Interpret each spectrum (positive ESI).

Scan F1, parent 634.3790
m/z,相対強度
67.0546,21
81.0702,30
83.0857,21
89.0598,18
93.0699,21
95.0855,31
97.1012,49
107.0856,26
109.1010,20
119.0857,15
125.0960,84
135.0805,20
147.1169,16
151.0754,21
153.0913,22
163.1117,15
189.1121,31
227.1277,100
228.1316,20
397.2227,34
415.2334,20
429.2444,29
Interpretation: C31H56NO12+; most likely C31H52O12 as [M+NH4]+. No structure assigned. Confidence 0.96. RT 256 s.
Fragment ions: 67.0546 C5H7+; 81.0702 C6H9+; 83.0857 C6H11+; 89.0598 C4H9O2+; 93.0699 C7H9+; 95.0855 C7H11+; 97.1012 C7H13+; 107.0856 C8H11+; 109.1010 C8H13+; 119.0857 C9H11+; 125.0960 C8H13O+; 135.0805 C9H11O+; 147.1169 C11H15+; 151.0754 C9H11O2+; 153.0913 C9H13O2+; 163.1117 C11H15O+; 189.1121 C9H17O4+; 227.1277 C12H19O4+; 397.2227 C21H33O7+; 415.2334 C21H35O8+

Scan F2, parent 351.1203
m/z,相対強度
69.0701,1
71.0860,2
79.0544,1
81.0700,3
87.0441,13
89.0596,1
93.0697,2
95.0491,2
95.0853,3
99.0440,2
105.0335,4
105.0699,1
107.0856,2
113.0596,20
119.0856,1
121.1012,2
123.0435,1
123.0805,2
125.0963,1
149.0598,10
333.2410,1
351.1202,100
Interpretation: C19H20NaO5+; most likely C19H20O5 as [M+Na]+. No structure assigned. Another ion of the same compound would help confirm this. Confidence 0.92. RT 257 s.
Fragment ions: 69.0701 C5H9+; 71.0860 C5H11+; 79.0544 C6H7+; 81.0700 C6H9+; 87.0441 C4H7O2+; 93.0697 C7H9+; 95.0491 C6H7O+; 95.0853 C7H11+; 99.0440 C5H7O2+; 105.0335 C7H5O+; 105.0699 C8H9+; 107.0856 C8H11+; 113.0596 C6H9O2+; 119.0856 C9H11+; 121.1012 C9H13+; 123.0435 C7H7O2+; 123.0805 C8H11O+; 125.0963 C8H13O+; 149.0598 C9H9O2+; 351.1202 precursor

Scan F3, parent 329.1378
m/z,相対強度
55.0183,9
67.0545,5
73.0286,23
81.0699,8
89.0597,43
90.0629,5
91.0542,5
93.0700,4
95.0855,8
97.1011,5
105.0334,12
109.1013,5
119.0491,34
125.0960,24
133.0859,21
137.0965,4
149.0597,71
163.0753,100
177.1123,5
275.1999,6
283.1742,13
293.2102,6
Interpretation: C19H21O5+; most likely C19H20O5 as [M+H]+. No structure assigned. Confidence 0.94. RT 257 s.
Fragment ions: 55.0183 C3H3O+; 67.0545 C5H7+; 73.0286 C3H5O2+; 81.0699 C6H9+; 91.0542 C7H7+; 93.0700 C7H9+; 95.0855 C7H11+; 97.1011 C7H13+; 105.0334 C7H5O+; 109.1013 C8H13+; 119.0491 C8H7O+; 125.0960 C8H13O+; 137.0965 C9H13O+; 149.0597 C9H9O2+; 163.0753 C10H11O2+

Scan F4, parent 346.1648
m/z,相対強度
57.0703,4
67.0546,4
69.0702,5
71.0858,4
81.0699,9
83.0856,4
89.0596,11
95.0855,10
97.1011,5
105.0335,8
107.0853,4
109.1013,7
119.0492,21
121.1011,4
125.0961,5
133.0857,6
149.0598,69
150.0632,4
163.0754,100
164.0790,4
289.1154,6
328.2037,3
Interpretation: C19H24NO5+; most likely C19H20O5 as [M+NH4]+. No structure assigned. Confidence 0.94. RT 258 s.
Chance of each structure for C19H20O5 [M+NH4]+: 2-(2-benzoyloxyethoxy)ethyl 4-methylbenzoate, Cc1ccc(C(=O)OCCOCCOC(=O)c2ccccc2)cc1: 0.39; Cc1cccc(C(=O)OCCOCCOC(=O)c2ccccc2)c1 (in silico): 0.04; other: 0.57
Fragment ions: 57.0703 C4H9+; 67.0546 C5H7+; 69.0702 C5H9+; 81.0699 C6H9+; 83.0856 C6H11+; 95.0855 C7H11+; 97.1011 C7H13+; 105.0335 C7H5O+; 107.0853 C8H11+; 109.1013 C8H13+; 119.0492 C8H7O+; 121.1011 C9H13+; 125.0961 C8H13O+; 149.0598 C9H9O2+; 163.0754 C10H11O2+

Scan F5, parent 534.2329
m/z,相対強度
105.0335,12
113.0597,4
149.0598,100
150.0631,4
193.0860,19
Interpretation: C27H36NO10+; most likely C27H32O10 as [M+NH4]+. No structure assigned. Confidence 0.97. RT 258 s.
Chance of each structure for C27H32O10 [M+NH4]+: O=C(CCCC(=O)OCCOCCOC(=O)c1ccccc1)OCCOCCOC(=O)c1ccccc1 (in silico): 0.20; other: 0.80
Fragment ions: 105.0335 C7H5O+; 149.0598 C9H9O2+; 193.0860 C11H13O3+

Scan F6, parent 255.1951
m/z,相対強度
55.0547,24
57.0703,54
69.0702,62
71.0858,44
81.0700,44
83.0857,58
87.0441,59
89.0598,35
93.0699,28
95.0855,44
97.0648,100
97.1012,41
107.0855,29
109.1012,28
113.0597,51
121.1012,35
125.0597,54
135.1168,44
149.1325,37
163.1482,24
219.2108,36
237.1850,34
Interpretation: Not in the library, but it fragments like FA 14:1 offset by +27.9949 = +CO. Formula C15H26O3, [M+H]+. The formula is firmer than the structure. RT 260 s.
Fragment ions: 55.0547 C4H7+; 57.0703 C4H9+; 69.0702 C5H9+; 71.0858 C5H11+; 81.0700 C6H9+; 83.0857 C6H11+; 87.0441 C4H7O2+; 93.0699 C7H9+; 95.0855 C7H11+; 97.0648 C6H9O+; 97.1012 C7H13+; 107.0855 C8H11+; 109.1012 C8H13+; 113.0597 C6H9O2+; 121.1012 C9H13+; 125.0597 C7H9O2+; 135.1168 C10H15+; 149.1325 C11H17+; 237.1850 C15H25O2+ (H2O lost)

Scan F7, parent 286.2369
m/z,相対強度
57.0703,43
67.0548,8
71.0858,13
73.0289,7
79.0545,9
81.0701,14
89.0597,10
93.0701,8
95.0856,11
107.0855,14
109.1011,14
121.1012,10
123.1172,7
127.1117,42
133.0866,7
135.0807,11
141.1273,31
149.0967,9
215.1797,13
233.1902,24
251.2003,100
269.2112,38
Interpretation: The ion is C16H32NO3+. Confidence 1.00. RT 260 s.
Fragment ions: 57.0703 C4H9+; 67.0548 C5H7+; 71.0858 C5H11+; 73.0289 C3H5O2+; 79.0545 C6H7+; 81.0701 C6H9+; 93.0701 C7H9+; 95.0856 C7H11+; 107.0855 C8H11+; 109.1011 C8H13+; 121.1012 C9H13+; 123.1172 C9H15+; 127.1117 C8H15O+; 135.0807 C9H11O+; 141.1273 C9H17O+; 149.0967 C10H13O+; 215.1797 C16H23+ (H9NO3 lost); 233.1902 C16H25O+ (2 H2O + NH3 lost); 251.2003 C16H27O2+ (H2O + NH3 lost); 269.2112 C16H29O3+ (NH3 lost)

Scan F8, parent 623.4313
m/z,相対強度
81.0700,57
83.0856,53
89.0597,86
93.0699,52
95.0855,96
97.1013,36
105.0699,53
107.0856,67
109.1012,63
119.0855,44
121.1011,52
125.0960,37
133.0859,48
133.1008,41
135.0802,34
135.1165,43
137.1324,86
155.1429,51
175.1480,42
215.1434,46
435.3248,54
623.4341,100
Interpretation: The ion is C39H59O6+. Confidence 0.97. RT 263 s.
Fragment ions: 81.0700 C6H9+; 83.0856 C6H11+; 93.0699 C7H9+; 95.0855 C7H11+; 97.1013 C7H13+; 105.0699 C8H9+; 107.0856 C8H11+; 109.1012 C8H13+; 119.0855 C9H11+; 121.1011 C9H13+; 125.0960 C8H13O+; 133.1008 C10H13+; 135.0802 C9H11O+; 135.1165 C10H15+; 137.1324 C10H17+; 155.1429 C10H19O+; 175.1480 C13H19+; 215.1434 C15H19O+; 435.3248 C30H43O2+; 623.4341 precursor

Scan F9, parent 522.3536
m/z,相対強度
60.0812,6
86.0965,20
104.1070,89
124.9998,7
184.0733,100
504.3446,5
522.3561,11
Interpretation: Lipid: LPC 18:1 (C26H52NO7P, [M+H]+). Double-bond position and branching are not determined. RT 264 s.
Fragment ions: 60.0812 C3H10N+; 86.0965 C5H12N+; 104.1070 C5H14NO+; 124.9998 C2H6O4P+; 184.0733 C5H15NO4P+; 504.3446 C26H51NO6P+ (H2O lost); 522.3561 precursor

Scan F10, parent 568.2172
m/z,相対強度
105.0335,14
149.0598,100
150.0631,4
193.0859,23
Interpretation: C30H34NO10+; most likely C30H30O10 as [M+NH4]+. No structure assigned. Confidence 0.99. RT 267 s.
Chance of each structure for C30H30O10 [M+NH4]+: O=C(OCCOCCOC(=O)c1ccccc1C(=O)OCCOCCOC(=O)c1ccccc1)c1ccccc1 (in silico): 0.19; other: 0.81
Fragment ions: 105.0335 C7H5O+; 149.0598 C9H9O2+; 193.0859 C11H13O3+

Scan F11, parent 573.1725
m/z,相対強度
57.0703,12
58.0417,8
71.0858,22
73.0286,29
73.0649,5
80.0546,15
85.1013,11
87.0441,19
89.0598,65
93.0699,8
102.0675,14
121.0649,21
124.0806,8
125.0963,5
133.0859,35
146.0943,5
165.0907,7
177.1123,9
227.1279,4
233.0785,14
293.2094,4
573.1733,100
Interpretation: C30H30NaO10+; most likely C30H30O10 as [M+Na]+. No structure assigned. Another ion of the same compound would help confirm this. Confidence 0.92. RT 268 s.
Fragment ions: 57.0703 C4H9+; 71.0858 C5H11+; 73.0286 C3H5O2+; 73.0649 C4H9O+; 85.1013 C6H13+; 87.0441 C4H7O2+; 89.0598 C4H9O2+; 93.0699 C7H9+; 121.0649 C8H9O+; 125.0963 C8H13O+; 133.0859 C6H13O3+; 165.0907 C10H13O2+; 177.1123 C8H17O4+; 227.1279 C12H19O4+; 233.0785 C11H14NaO4+; 573.1733 precursor

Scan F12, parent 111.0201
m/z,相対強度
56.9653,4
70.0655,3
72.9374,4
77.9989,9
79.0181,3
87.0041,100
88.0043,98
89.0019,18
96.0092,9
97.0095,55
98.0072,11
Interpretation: No annotation. RT 268 s.

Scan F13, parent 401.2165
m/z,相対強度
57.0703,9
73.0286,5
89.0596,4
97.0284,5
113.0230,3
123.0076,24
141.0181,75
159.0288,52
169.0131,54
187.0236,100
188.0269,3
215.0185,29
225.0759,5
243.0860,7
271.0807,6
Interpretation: C20H33O8+; most likely C20H32O8 as [M+H]+. No structure assigned. Confidence 0.98. RT 279 s.
Fragment ions: 57.0703 C4H9+; 73.0286 C3H5O2+; 97.0284 C5H5O2+; 141.0181 C6H5O4+; 159.0288 C6H7O5+; 169.0131 C7H5O5+; 187.0236 C7H7O6+; 215.0185 C8H7O7+; 225.0759 C11H13O5+; 243.0860 C11H15O6+; 271.0807 C12H15O7+

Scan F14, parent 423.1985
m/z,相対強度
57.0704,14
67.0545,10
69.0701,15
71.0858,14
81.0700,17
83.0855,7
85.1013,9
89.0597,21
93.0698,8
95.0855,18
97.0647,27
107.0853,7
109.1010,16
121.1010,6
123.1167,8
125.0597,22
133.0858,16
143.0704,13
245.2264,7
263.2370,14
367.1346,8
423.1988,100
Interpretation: C20H32NaO8+; most likely C20H32O8 as [M+Na]+. No structure assigned. Another ion of the same compound would help confirm this. Confidence 0.92. RT 280 s.
Fragment ions: 57.0704 C4H9+; 67.0545 C5H7+; 69.0701 C5H9+; 71.0858 C5H11+; 81.0700 C6H9+; 83.0855 C6H11+; 85.1013 C6H13+; 89.0597 C4H9O2+; 93.0698 C7H9+; 95.0855 C7H11+; 97.0647 C6H9O+; 107.0853 C8H11+; 109.1010 C8H13+; 121.1010 C9H13+; 123.1167 C9H15+; 125.0597 C7H9O2+; 133.0858 C6H13O3+; 143.0704 C7H11O3+; 367.1346 C16H24NaO8+ (C4H8 lost); 423.1988 precursor

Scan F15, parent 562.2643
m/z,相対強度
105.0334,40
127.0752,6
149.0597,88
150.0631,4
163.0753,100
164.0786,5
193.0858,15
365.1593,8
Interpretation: C29H40NO10+; most likely C29H36O10 as [M+NH4]+. No structure assigned. Confidence 0.90. RT 280 s.
Fragment ions: 105.0334 C7H5O+; 127.0752 C7H11O2+; 149.0597 C9H9O2+; 163.0753 C10H11O2+; 193.0858 C11H13O3+; 365.1593 C19H25O7+

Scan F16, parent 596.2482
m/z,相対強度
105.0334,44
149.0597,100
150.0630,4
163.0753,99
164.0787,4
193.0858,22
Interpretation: C32H38NO10+; most likely C32H34O10 as [M+NH4]+. No structure assigned. Confidence 0.90. RT 287 s.
Fragment ions: 105.0334 C7H5O+; 149.0597 C9H9O2+; 163.0753 C10H11O2+; 193.0858 C11H13O3+

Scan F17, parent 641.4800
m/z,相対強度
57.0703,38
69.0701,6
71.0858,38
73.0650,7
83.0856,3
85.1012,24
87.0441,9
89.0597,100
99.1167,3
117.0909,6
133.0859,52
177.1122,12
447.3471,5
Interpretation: C33H69O11+; most likely C33H68O11 as [M+H]+. No structure assigned. Class: Organooxygen compounds. Confidence 0.99. RT 292 s.
Chance of each structure for C33H68O11 [M+H]+: C13-Alcohol-10-ethoxylate, CCCCCCCCCCCCCOCCOCCOCCOCCOCCOCCOCCOCCOCCOCCO: 0.30; CC(C)CCCCCCCCCCOCCOCCOCCOCCOCCOCCOCCOCCOCCOCCO: 0.07; other: 0.63
Fragment ions: 57.0703 C4H9+; 69.0701 C5H9+; 71.0858 C5H11+; 73.0650 C4H9O+; 85.1012 C6H13+; 87.0441 C4H7O2+; 89.0597 C4H9O2+; 117.0909 C6H13O2+; 133.0859 C6H13O3+; 177.1122 C8H17O4+

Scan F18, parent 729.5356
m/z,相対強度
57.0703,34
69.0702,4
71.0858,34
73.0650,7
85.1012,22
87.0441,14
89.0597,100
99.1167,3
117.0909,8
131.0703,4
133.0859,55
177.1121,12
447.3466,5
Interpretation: C37H77O13+; most likely C37H76O13 as [M+H]+. No structure assigned. Confidence 0.98. RT 294 s.
Chance of each structure for C37H76O13 [M+H]+: CCCCCCCCCCCCCOCCOCCOCCOCCOCCOCCOCCOCCOCCOCCOCCOCCO: 0.30; CC(C)CCCCCCCCCCOCCOCCOCCOCCOCCOCCOCCOCCOCCOCCOCCOCCO: 0.04; other: 0.66
Fragment ions: 57.0703 C4H9+; 71.0858 C5H11+; 73.0650 C4H9O+; 85.1012 C6H13+; 87.0441 C4H7O2+; 89.0597 C4H9O2+; 117.0909 C6H13O2+; 133.0859 C6H13O3+; 177.1121 C8H17O4+

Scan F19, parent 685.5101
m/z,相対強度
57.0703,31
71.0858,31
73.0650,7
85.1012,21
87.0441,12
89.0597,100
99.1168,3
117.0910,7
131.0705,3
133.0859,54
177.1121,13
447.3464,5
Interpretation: C35H73O12+; most likely C35H72O12 as [M+H]+. No structure assigned. Confidence 0.99. RT 295 s.
Chance of each structure for C35H72O12 [M+H]+: CCCCCCCCCCCCCOCCOCCOCCOCCOCCOCCOCCOCCOCCOCCOCCO: 0.30; CC(C)CCCCCCCCCCOCCOCCOCCOCCOCCOCCOCCOCCOCCOCCOCCO: 0.09; CCCCCCC(C)CCCCCOCCOCCOCCOCCOCCOCCOCCOCCOCCOCCOCCO (in silico): 0.03; other: 0.58
Fragment ions: 57.0703 C4H9+; 71.0858 C5H11+; 73.0650 C4H9O+; 85.1012 C6H13+; 87.0441 C4H7O2+; 89.0597 C4H9O2+; 117.0910 C6H13O2+; 133.0859 C6H13O3+; 177.1121 C8H17O4+

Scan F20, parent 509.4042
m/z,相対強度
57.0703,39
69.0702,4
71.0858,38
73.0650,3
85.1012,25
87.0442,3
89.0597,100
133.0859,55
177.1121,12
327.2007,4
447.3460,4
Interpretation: C27H57O8+; most likely C27H56O8 as [M+H]+. No structure assigned. Confidence 0.99. RT 297 s.
Chance of each structure for C27H56O8 [M+H]+: CCCCCCCCCCCCCOCCOCCOCCOCCOCCOCCOCCO: 0.30; CC(C)CCCCCCCCCCOCCOCCOCCOCCOCCOCCOCCO: 0.10; other: 0.60
Fragment ions: 57.0703 C4H9+; 69.0702 C5H9+; 71.0858 C5H11+; 85.1012 C6H13+

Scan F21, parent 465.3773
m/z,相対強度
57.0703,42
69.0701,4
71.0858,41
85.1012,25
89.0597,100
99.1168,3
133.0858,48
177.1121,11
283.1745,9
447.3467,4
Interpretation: C25H53O7+; most likely C25H52O7 as [M+H]+. No structure assigned. Confidence 0.97. RT 297 s.
Chance of each structure for C25H52O7 [M+H]+: CCCCCCCCCCCCCOCCOCCOCCOCCOCCOCCO: 0.30; CC(C)CCCCCCCCCCOCCOCCOCCOCCOCCOCCO: 0.12; other: 0.58
Fragment ions: 57.0703 C4H9+; 71.0858 C5H11+; 85.1012 C6H13+; 283.1745 C12H27O7+

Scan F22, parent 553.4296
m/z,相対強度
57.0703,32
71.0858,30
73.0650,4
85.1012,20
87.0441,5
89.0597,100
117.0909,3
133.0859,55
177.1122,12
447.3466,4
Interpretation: C29H61O9+; most likely C29H60O9 as [M+H]+. No structure assigned. Class: Organooxygen compounds. Confidence 0.99. RT 297 s.
Chance of each structure for C29H60O9 [M+H]+: CCCCCCCCCCCCCOCCOCCOCCOCCOCCOCCOCCOCCO: 0.27; CCCCCCC(C)CCCCCOCCOCCOCCOCCOCCOCCOCCOCCO (in silico): 0.03; other: 0.70
Fragment ions: 57.0703 C4H9+; 71.0858 C5H11+; 73.0650 C4H9O+; 85.1012 C6H13+; 87.0441 C4H7O2+; 89.0597 C4H9O2+; 133.0859 C6H13O3+; 177.1122 C8H17O4+

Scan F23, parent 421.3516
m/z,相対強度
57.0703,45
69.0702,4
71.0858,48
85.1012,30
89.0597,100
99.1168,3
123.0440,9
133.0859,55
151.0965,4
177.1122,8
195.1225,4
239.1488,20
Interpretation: C23H49O6+; most likely C23H48O6 as [M+H]+. No structure assigned. Class: Organooxygen compounds. Confidence 0.98. RT 297 s.
Chance of each structure for C23H48O6 [M+H]+: 2-[2-[2-[2-(2-tridecoxyethoxy)ethoxy]ethoxy]ethoxy]ethanol, CCCCCCCCCCCCCOCCOCCOCCOCCOCCO: 0.48; other: 0.52
Fragment ions: 57.0703 C4H9+; 71.0858 C5H11+; 85.1012 C6H13+; 123.0440 C7H7O2+; 151.0965 C6H15O4+; 195.1225 C8H19O5+; 239.1488 C10H23O6+

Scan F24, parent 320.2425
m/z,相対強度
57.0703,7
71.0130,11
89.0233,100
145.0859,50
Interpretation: The ion is C16H34NO5+. Confidence 0.99. RT 299 s.
Fragment ions: 57.0703 C4H9+; 71.0130 C3H3O2+; 89.0233 C3H5O3+; 145.0859 C7H13O3+

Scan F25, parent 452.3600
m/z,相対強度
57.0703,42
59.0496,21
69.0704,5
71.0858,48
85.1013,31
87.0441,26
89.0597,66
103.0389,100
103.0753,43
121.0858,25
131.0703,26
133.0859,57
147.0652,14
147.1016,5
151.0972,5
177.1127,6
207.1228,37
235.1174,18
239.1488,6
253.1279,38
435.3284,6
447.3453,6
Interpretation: C23H50NO7+; most likely C23H46O7 as [M+NH4]+. No structure assigned. Confidence 0.98. RT 300 s.
Chance of each structure for C23H46O7 [M+NH4]+: CCCCCCCCCCCCCOCCOCCOCCOCCOCC(=O)O: 0.30; CCCCCCCCCCCCCOC(=O)COCCOCCOCCOCCO: 0.18; other: 0.52
Fragment ions: 57.0703 C4H9+; 59.0496 C3H7O+; 69.0704 C5H9+; 71.0858 C5H11+; 85.1013 C6H13+; 87.0441 C4H7O2+; 89.0597 C4H9O2+; 103.0389 C4H7O3+; 103.0753 C5H11O2+; 121.0858 C5H13O3+; 131.0703 C6H11O3+; 133.0859 C6H13O3+; 147.0652 C6H11O4+; 147.1016 C7H15O3+; 151.0972 C6H15O4+; 177.1127 C8H17O4+; 207.1228 C9H19O5+; 235.1174 C10H19O6+; 239.1488 C10H23O6+; 253.1279 C10H21O7+

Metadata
Source given for the study: environmental samples
MS platform: Q Exactive
Preparation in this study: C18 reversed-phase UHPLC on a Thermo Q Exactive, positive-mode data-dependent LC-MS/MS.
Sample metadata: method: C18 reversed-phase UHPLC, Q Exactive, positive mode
Project: EMP 500 Metabolomics
Keywords: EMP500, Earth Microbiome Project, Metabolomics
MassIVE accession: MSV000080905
